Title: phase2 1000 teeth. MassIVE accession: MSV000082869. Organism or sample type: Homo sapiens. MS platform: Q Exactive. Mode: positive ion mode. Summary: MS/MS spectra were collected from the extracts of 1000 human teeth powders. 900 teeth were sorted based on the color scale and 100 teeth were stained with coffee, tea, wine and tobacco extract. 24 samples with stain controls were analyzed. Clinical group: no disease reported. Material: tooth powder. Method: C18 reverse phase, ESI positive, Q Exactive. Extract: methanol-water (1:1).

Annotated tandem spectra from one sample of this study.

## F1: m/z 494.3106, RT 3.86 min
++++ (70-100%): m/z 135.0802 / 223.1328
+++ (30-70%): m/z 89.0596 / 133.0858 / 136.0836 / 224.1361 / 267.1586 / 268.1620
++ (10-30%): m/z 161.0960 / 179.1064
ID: Ion C27H44NO7+, likely [M+NH4]+ of C27H40O7; structure open. Confidence 0.95.
Peaks: m/z 135.0802 C9H11O+; m/z 161.0960 C11H13O+; m/z 179.1064 C11H15O2+; m/z 223.1328 C13H19O3+; m/z 267.1586 C15H23O4+

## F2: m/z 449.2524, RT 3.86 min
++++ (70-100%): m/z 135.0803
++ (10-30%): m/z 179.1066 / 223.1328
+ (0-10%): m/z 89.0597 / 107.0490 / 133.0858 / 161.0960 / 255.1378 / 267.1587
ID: Ion C25H37O7+, likely [M+H]+ of C25H36O7; structure open. Class: Benzene and substituted derivatives. Confidence 0.97.
Chance of each structure for C25H36O7 [M+H]+: CC(C)(c1ccc(OCCOCCO)cc1)c1ccc(OCCOCCOCCO)cc1 (in silico) 0.14; CC(C)(c1ccc(OCCOCCO)cc1)c1ccc(OCCOCCO)c(CCO)c1 0.07; CC(C)(c1ccc(OCCO)cc1)c1ccc(OCCOCCOCCOCCO)cc1 (in silico) 0.05; other 0.74
Peaks: m/z 107.0490 C7H7O+; m/z 135.0803 C9H11O+; m/z 179.1066 C11H15O2+; m/z 223.1328 C13H19O3+

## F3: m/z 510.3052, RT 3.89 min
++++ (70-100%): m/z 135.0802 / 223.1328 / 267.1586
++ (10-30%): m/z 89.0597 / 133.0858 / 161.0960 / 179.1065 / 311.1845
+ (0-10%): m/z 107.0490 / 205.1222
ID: Ion C27H44NO8+, likely [M+NH4]+ of C27H40O8; structure open. Class: Benzene and substituted derivatives. Confidence 0.98.
Chance of each structure for C27H40O8 [M+NH4]+: CC(C)(c1ccc(OCCOCCOCCO)cc1)c1ccc(OCCOCCOCCO)cc1 0.25; CC(C)(c1ccc(OCCOCCO)cc1)c1ccc(OCCOCCOCCOCCO)cc1 (in silico) 0.08; CCC(c1ccc(OCCOCCOCCO)cc1)c1ccc(OCCOCCOCCO)cc1 0.04; other 0.63
Peaks: m/z 107.0490 C7H7O+; m/z 135.0802 C9H11O+; m/z 161.0960 C11H13O+; m/z 179.1065 C11H15O2+; m/z 223.1328 C13H19O3+; m/z 267.1586 C15H23O4+; m/z 311.1845 C17H27O5+

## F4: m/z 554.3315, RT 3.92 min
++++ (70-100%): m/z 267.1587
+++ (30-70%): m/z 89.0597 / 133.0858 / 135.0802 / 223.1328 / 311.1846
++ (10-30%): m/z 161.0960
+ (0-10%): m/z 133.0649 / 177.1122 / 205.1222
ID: Ion C29H48NO9+, likely [M+NH4]+ of C29H44O9; structure open. Confidence 0.98.
Chance of each structure for C29H44O9 [M+NH4]+: CC(C)(c1ccc(OCCOCCOCCO)cc1)c1ccc(OCCOCCOCCOCCO)cc1 (in silico) 0.16; CC(C)(c1ccc(OCCOCCOCCO)cc1)c1ccc(OCCOCCOCCO)c(CCO)c1 0.06; other 0.78
Peaks: m/z 89.0597 C4H9O2+; m/z 133.0649 C9H9O+; m/z 133.0858 C6H13O3+; m/z 135.0802 C9H11O+; m/z 161.0960 C11H13O+; m/z 177.1122 C8H17O4+; m/z 205.1222 C13H17O2+; m/z 223.1328 C13H19O3+; m/z 267.1587 C15H23O4+; m/z 311.1846 C17H27O5+

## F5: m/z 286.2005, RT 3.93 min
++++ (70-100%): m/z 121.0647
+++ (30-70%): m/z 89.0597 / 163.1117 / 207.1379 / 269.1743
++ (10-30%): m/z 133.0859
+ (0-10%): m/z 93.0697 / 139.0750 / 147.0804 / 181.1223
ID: Ion C15H28NO4+, likely [M+NH4]+ of C15H24O4; structure open. Confidence 1.00.
Peaks: m/z 93.0697 C7H9+; m/z 121.0647 C8H9O+; m/z 139.0750 C8H11O2+; m/z 147.0804 C10H11O+; m/z 181.1223 C11H17O2+; m/z 207.1379 C13H19O2+; m/z 269.1743 C15H25O4+

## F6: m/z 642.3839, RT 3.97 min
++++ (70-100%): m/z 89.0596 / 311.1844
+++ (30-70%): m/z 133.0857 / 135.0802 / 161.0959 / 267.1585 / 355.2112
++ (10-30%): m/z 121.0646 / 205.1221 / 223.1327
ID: Ion C33H56NO11+, likely [M+NH4]+ of C33H52O11; structure open. Confidence 0.94.
Chance of each structure for C33H52O11 [M+NH4]+: CC(C)(c1ccc(OCCOCCOCCOCCO)cc1)c1ccc(OCCOCCOCCOCCOCCO)cc1 (in silico) 0.19; other 0.81
Peaks: m/z 89.0596 C4H9O2+; m/z 121.0646 C8H9O+; m/z 133.0857 C6H13O3+; m/z 135.0802 C9H11O+; m/z 161.0959 C11H13O+; m/z 205.1221 C13H17O2+; m/z 223.1327 C13H19O3+; m/z 267.1585 C15H23O4+; m/z 311.1844 C17H27O5+; m/z 355.2112 C19H31O6+

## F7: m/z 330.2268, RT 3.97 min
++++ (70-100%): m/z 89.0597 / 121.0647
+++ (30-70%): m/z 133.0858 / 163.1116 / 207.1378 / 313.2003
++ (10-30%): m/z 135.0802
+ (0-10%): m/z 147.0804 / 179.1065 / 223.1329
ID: The ion is C17H32NO5+. Confidence 1.00.
Peaks: m/z 121.0647 C8H9O+; m/z 135.0802 C9H11O+; m/z 147.0804 C10H11O+; m/z 163.1116 C11H15O+; m/z 179.1065 C11H15O2+; m/z 313.2003 C17H29O5+

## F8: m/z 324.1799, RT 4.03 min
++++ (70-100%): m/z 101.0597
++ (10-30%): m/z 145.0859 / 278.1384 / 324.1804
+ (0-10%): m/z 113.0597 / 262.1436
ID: The ion is C17H26NO5+. Confidence 0.99.
Peaks: m/z 101.0597 C5H9O2+; m/z 145.0859 C7H13O3+; m/z 262.1436 C15H20NO3+; m/z 278.1384 C15H20NO4+; m/z 324.1804 C17H26NO5+ (precursor)
